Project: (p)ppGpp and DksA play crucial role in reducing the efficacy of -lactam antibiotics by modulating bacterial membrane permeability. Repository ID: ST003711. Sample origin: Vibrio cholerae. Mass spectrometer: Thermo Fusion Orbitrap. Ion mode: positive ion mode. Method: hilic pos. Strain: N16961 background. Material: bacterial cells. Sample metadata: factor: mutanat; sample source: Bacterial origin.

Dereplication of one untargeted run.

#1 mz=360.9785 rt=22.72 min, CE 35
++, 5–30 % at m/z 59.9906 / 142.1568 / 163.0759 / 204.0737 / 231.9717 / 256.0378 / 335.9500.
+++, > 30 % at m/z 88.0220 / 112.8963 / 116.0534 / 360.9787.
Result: Unassigned.

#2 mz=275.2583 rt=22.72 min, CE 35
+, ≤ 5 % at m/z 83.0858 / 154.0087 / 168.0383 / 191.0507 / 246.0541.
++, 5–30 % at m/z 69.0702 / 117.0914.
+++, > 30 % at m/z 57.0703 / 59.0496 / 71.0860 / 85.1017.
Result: Ion C16H35O3+, likely [M+H]+ of C16H34O3; structure open.
Ranked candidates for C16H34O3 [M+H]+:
- 1-(1-decoxypropan-2-yloxy)propan-2-ol, CCCCCCCCCCOCC(C)OCC(C)O: 11%
- CC(C)CCCC(C)CCOCC(C)OCC(C)O (in silico): 8%
- other: 81%
Fragment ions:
- 57.0703 = C4H9+
- 59.0496 = C3H7O+
- 69.0702 = C5H9+
- 71.0860 = C5H11+
- 85.1017 = C6H13+ loss of C10H22O3
- 117.0914 = C6H13O2+ loss of C10H22O

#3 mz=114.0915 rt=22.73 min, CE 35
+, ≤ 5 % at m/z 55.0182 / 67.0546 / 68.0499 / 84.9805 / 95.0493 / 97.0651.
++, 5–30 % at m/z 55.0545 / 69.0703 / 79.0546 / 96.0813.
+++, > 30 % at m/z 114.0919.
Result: Ion formula C6H12NO+; adduct and structure open.
Fragment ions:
- 55.0182 = C3H3O+ loss of C3H9N
- 55.0545 = C4H7+ loss of C2H5NO
- 67.0546 = C5H7+ loss of CH5NO
- 68.0499 = C4H6N+ loss of C2H6O
- 69.0703 = C5H9+ loss of CH3NO
- 79.0546 = C6H7+ loss of H2O + NH3
- 96.0813 = C6H10N+ loss of H2O
- 97.0651 = C6H9O+ loss of NH3
- 114.0919 = precursor

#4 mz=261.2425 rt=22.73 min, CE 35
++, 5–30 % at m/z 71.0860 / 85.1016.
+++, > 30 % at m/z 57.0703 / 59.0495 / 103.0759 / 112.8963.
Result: Ion C15H33O3+, likely [M+H]+ of C15H32O3; structure open. Likely class: Organooxygen compounds.
Ranked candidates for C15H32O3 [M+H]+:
- 1-[2-(2-methoxyethoxy)ethoxy]decane, CCCCCCCCCCOCCOCCOC: 45%
- other: 55%
Fragment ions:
- 57.0703 = C4H9+
- 59.0495 = C3H7O+
- 71.0860 = C5H11+ loss of C10H22O3
- 85.1016 = C6H13+ loss of C9H20O3
- 103.0759 = C5H11O2+ loss of C10H22O

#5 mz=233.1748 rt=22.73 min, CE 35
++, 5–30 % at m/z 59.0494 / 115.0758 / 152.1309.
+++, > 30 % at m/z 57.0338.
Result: Ion C12H25O4+, likely [M+H]+ of C12H24O4; structure open.
Fragment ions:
- 57.0338 = C3H5O+ loss of C9H20O3
- 59.0494 = C3H7O+ loss of C9H18O3
- 115.0758 = C6H11O2+ loss of C6H14O2

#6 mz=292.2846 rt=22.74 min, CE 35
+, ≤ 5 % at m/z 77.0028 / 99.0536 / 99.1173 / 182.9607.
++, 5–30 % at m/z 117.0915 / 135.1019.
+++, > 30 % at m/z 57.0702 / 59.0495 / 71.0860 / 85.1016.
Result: Ion C16H38NO3+, likely [M+NH4]+ of C16H34O3; structure open.
Fragment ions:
- 57.0702 = C4H9+
- 59.0495 = C3H7O+
- 71.0860 = C5H11+
- 85.1016 = C6H13+
- 117.0915 = C6H13O2+ loss of C10H25NO
- 135.1019 = C6H15O3+ loss of C10H23N

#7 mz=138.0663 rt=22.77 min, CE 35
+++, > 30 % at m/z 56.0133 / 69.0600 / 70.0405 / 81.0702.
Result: Ion formula C6H8N3O+; adduct and structure open.
Ranked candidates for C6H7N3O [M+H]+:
- 3-(1,2,4-triazol-1-yl)but-2-enal, CC(=CC=O)n1cncn1: 10%
- other: 90%
Fragment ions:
- 56.0133 = C2H2NO+ loss of C4H6N2

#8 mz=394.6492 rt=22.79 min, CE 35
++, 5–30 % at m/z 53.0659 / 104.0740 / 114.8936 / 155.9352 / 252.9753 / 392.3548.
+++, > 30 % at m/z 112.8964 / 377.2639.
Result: No annotation.

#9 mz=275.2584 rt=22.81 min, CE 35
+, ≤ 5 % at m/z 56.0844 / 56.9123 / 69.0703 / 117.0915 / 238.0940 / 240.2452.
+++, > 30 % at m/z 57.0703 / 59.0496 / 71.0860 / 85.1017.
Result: Ion C16H35O3+, likely [M+H]+ of C16H34O3; structure open.
Ranked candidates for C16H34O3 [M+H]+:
- 1-(1-decoxypropan-2-yloxy)propan-2-ol, CCCCCCCCCCOCC(C)OCC(C)O: 11%
- CC(C)CCCC(C)CCOCC(C)OCC(C)O (in silico): 8%
- other: 81%
Fragment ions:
- 57.0703 = C4H9+
- 59.0496 = C3H7O+
- 71.0860 = C5H11+
- 85.1017 = C6H13+ loss of C10H22O3
- 117.0915 = C6H13O2+ loss of C10H22O

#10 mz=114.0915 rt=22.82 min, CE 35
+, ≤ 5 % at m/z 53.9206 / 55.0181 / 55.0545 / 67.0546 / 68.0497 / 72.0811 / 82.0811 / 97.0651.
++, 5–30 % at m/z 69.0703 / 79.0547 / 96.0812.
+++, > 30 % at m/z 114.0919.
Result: Ion formula C6H12NO+; adduct and structure open.
Fragment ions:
- 55.0181 = C3H3O+ loss of C3H9N
- 55.0545 = C4H7+ loss of C2H5NO
- 67.0546 = C5H7+ loss of CH5NO
- 68.0497 = C4H6N+ loss of C2H6O
- 69.0703 = C5H9+ loss of CH3NO
- 72.0811 = C4H10N+ loss of C2H2O
- 79.0547 = C6H7+ loss of H2O + NH3
- 96.0812 = C6H10N+ loss of H2O
- 97.0651 = C6H9O+ loss of NH3
- 114.0919 = precursor

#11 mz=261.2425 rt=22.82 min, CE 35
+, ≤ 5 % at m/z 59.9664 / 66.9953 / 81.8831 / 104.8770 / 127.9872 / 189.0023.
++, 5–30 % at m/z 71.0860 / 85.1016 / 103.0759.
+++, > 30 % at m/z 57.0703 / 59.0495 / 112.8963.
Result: Ion C15H33O3+, likely [M+H]+ of C15H32O3; structure open. Likely class: Organooxygen compounds.
Ranked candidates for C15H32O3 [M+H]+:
- 1-[2-(2-methoxyethoxy)ethoxy]decane, CCCCCCCCCCOCCOCCOC: 45%
- other: 55%
Fragment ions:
- 57.0703 = C4H9+
- 59.0495 = C3H7O+
- 71.0860 = C5H11+ loss of C10H22O3
- 85.1016 = C6H13+ loss of C9H20O3
- 103.0759 = C5H11O2+ loss of C10H22O

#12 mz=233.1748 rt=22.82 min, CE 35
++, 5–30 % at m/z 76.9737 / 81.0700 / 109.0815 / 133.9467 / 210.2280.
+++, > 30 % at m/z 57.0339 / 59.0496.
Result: Ion formula C12H25O4+; adduct and structure open.
Ranked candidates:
- C=CCOCC(C)OCC(C)OCC(C)O as [M+H]+: 5%
- Tetrapropylene glycol, CC(O)COC(C)COC(C)COC(C)CO as [M+H-H2O]+: 5%
- other: 90%
Fragment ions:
- 57.0339 = C3H5O+ loss of C9H20O3
- 59.0496 = C3H7O+ loss of C9H18O3
- 81.0700 = C6H9+ loss of C6H16O4

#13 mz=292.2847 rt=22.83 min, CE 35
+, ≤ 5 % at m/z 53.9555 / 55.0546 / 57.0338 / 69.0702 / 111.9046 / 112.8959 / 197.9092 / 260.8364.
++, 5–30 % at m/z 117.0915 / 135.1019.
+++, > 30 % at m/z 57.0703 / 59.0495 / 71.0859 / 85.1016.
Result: Ion C16H38NO3+, likely [M+NH4]+ of C16H34O3; structure open.
Fragment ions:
- 57.0338 = C3H5O+
- 57.0703 = C4H9+
- 59.0495 = C3H7O+
- 69.0702 = C5H9+
- 71.0859 = C5H11+
- 85.1016 = C6H13+
- 117.0915 = C6H13O2+ loss of C10H25NO
- 135.1019 = C6H15O3+ loss of C10H23N

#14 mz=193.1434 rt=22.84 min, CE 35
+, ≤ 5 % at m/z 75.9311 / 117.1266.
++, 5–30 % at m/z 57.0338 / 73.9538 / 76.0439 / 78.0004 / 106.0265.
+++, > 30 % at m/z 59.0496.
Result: Ion formula C9H21O4+; adduct and structure open.
Ranked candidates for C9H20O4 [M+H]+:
- 2-[2-(2-hydroxypropoxy)propoxy]propan-1-ol, CC(O)COC(C)COC(C)CO: 20%
- CC(CO)OCCCOCCCO (in silico): 4%
- CCOCCC(OCC)OCCO (in silico): 3%
- other: 73%
Fragment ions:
- 57.0338 = C3H5O+ loss of C6H16O3
- 59.0496 = C3H7O+ loss of C6H14O3

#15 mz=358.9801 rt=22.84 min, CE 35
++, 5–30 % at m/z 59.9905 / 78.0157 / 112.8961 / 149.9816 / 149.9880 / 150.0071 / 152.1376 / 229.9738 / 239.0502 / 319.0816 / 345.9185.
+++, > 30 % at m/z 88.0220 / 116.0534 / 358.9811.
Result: Not annotated.

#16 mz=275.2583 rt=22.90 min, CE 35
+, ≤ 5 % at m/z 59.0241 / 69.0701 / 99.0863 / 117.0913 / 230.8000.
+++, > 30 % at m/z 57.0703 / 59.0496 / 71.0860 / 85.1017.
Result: Ion C16H35O3+, likely [M+H]+ of C16H34O3; structure open.
Ranked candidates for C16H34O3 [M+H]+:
- 1-(1-decoxypropan-2-yloxy)propan-2-ol, CCCCCCCCCCOCC(C)OCC(C)O: 11%
- CC(C)CCCC(C)CCOCC(C)OCC(C)O (in silico): 8%
- other: 81%
Fragment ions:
- 57.0703 = C4H9+
- 59.0496 = C3H7O+
- 71.0860 = C5H11+
- 85.1017 = C6H13+ loss of C10H22O3
- 117.0913 = C6H13O2+ loss of C10H22O

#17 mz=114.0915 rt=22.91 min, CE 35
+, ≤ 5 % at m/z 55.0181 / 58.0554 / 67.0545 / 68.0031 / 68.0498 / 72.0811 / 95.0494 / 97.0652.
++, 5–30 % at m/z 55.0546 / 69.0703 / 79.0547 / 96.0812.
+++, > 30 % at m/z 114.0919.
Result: Ion formula C6H12NO+; adduct and structure open.
Fragment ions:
- 55.0181 = C3H3O+ loss of C3H9N
- 55.0546 = C4H7+ loss of C2H5NO
- 67.0545 = C5H7+ loss of CH5NO
- 68.0498 = C4H6N+ loss of C2H6O
- 69.0703 = C5H9+ loss of CH3NO
- 72.0811 = C4H10N+ loss of C2H2O
- 79.0547 = C6H7+ loss of H2O + NH3
- 96.0812 = C6H10N+ loss of H2O
- 97.0652 = C6H9O+ loss of NH3
- 114.0919 = precursor

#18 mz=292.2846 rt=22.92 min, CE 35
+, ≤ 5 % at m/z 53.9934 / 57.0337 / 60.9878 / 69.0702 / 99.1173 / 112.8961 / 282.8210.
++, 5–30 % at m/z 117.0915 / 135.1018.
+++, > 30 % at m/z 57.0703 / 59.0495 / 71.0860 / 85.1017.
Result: Ion C16H38NO3+, likely [M+NH4]+ of C16H34O3; structure open.
Fragment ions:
- 57.0703 = C4H9+
- 59.0495 = C3H7O+
- 71.0860 = C5H11+
- 85.1017 = C6H13+
- 117.0915 = C6H13O2+ loss of C10H25NO
- 135.1018 = C6H15O3+ loss of C10H23N

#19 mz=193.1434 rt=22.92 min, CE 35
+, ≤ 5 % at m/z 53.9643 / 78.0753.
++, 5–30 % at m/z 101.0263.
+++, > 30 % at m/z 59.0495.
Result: Ion formula C9H21O4+; adduct and structure open.
Fragment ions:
- 59.0495 = C3H7O+ loss of C6H14O3

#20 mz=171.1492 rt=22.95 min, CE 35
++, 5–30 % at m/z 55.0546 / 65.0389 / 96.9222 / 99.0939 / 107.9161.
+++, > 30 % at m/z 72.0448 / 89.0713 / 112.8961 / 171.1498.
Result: Ion C9H19N2O+, likely [M+H]+ of C9H18N2O; structure open.
Ranked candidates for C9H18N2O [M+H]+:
- 3-Cyclohexyl-1,1-dimethylurea, CN(C)C(=O)NC1CCCCC1: 25%
- other: 75%
Fragment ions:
- 55.0546 = C4H7+ loss of C5H12N2O
- 65.0389 = C5H5+ loss of C4H14N2O
- 72.0448 = C3H6NO+ loss of C6H13N
- 89.0713 = C3H9N2O+ loss of C6H10
- 171.1498 = precursor

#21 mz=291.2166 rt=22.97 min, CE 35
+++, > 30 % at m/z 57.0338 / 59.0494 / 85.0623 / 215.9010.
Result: Ion formula C15H31O5+; adduct and structure open.
Ranked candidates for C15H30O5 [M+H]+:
- 2-[2-[2-(2-prop-2-enoxypropoxy)propoxy]propoxy]propan-1-ol, C=CCOC(C)COC(C)COC(C)COC(C)CO: 8%
- 1,7-bis(2-methoxyethoxy)-3,5-dimethylheptan-4-one, COCCOCCC(C)C(=O)C(C)CCOCCOC: 4%
- other: 88%
Fragment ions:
- 57.0338 = C3H5O+
- 59.0494 = C3H7O+

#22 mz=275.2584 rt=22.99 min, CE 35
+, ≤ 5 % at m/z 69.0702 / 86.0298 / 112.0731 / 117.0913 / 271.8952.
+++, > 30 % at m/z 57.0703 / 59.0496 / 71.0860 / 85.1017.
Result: Ion C16H35O3+, likely [M+H]+ of C16H34O3; structure open.
Ranked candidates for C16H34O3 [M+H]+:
- 1-(1-decoxypropan-2-yloxy)propan-2-ol, CCCCCCCCCCOCC(C)OCC(C)O: 11%
- CC(C)CCCC(C)CCOCC(C)OCC(C)O (in silico): 8%
- other: 81%
Fragment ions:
- 57.0703 = C4H9+
- 59.0496 = C3H7O+
- 69.0702 = C5H9+
- 71.0860 = C5H11+
- 85.1017 = C6H13+ loss of C10H22O3
- 117.0913 = C6H13O2+ loss of C10H22O

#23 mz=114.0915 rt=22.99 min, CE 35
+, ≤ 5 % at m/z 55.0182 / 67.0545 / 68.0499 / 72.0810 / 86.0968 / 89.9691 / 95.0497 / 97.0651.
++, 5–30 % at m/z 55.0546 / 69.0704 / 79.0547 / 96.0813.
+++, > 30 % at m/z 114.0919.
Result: Ion formula C6H12NO+; adduct and structure open.
Fragment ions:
- 55.0182 = C3H3O+ loss of C3H9N
- 55.0546 = C4H7+ loss of C2H5NO
- 67.0545 = C5H7+ loss of CH5NO
- 68.0499 = C4H6N+ loss of C2H6O
- 69.0704 = C5H9+ loss of CH3NO
- 72.0810 = C4H10N+ loss of C2H2O
- 79.0547 = C6H7+ loss of H2O + NH3
- 86.0968 = C5H12N+ loss of CO
- 96.0813 = C6H10N+ loss of H2O
- 97.0651 = C6H9O+ loss of NH3
- 114.0919 = precursor

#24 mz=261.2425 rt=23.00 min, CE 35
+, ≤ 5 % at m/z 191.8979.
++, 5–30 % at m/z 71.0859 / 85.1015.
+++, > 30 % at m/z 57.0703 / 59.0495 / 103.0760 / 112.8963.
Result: Ion C15H33O3+, likely [M+H]+ of C15H32O3; structure open. Likely class: Organooxygen compounds.
Ranked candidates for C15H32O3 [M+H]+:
- 1-[2-(2-methoxyethoxy)ethoxy]decane, CCCCCCCCCCOCCOCCOC: 45%
- other: 55%
Fragment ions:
- 57.0703 = C4H9+
- 59.0495 = C3H7O+
- 71.0859 = C5H11+ loss of C10H22O3
- 85.1015 = C6H13+ loss of C9H20O3
- 103.0760 = C5H11O2+ loss of C10H22O

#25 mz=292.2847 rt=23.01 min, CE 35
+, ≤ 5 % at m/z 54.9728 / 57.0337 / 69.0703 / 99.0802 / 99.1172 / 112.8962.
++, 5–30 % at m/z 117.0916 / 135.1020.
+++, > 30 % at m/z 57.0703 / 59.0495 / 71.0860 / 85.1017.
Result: Ion C16H38NO3+, likely [M+NH4]+ of C16H34O3; structure open.
Fragment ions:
- 57.0337 = C3H5O+
- 57.0703 = C4H9+
- 59.0495 = C3H7O+
- 71.0860 = C5H11+
- 85.1017 = C6H13+
- 117.0916 = C6H13O2+ loss of C10H25NO
- 135.1020 = C6H15O3+ loss of C10H23N

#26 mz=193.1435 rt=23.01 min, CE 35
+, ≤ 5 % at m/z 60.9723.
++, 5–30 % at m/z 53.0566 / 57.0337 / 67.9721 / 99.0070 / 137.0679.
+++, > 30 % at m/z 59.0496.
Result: Ion formula C9H21O4+; adduct and structure open.
Ranked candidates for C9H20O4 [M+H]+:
- 2-[2-(2-hydroxypropoxy)propoxy]propan-1-ol, CC(O)COC(C)COC(C)CO: 22%
- CC(CO)OCCCOCCCO (in silico): 4%
- other: 74%
Fragment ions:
- 57.0337 = C3H5O+ loss of C6H16O3
- 59.0496 = C3H7O+ loss of C6H14O3
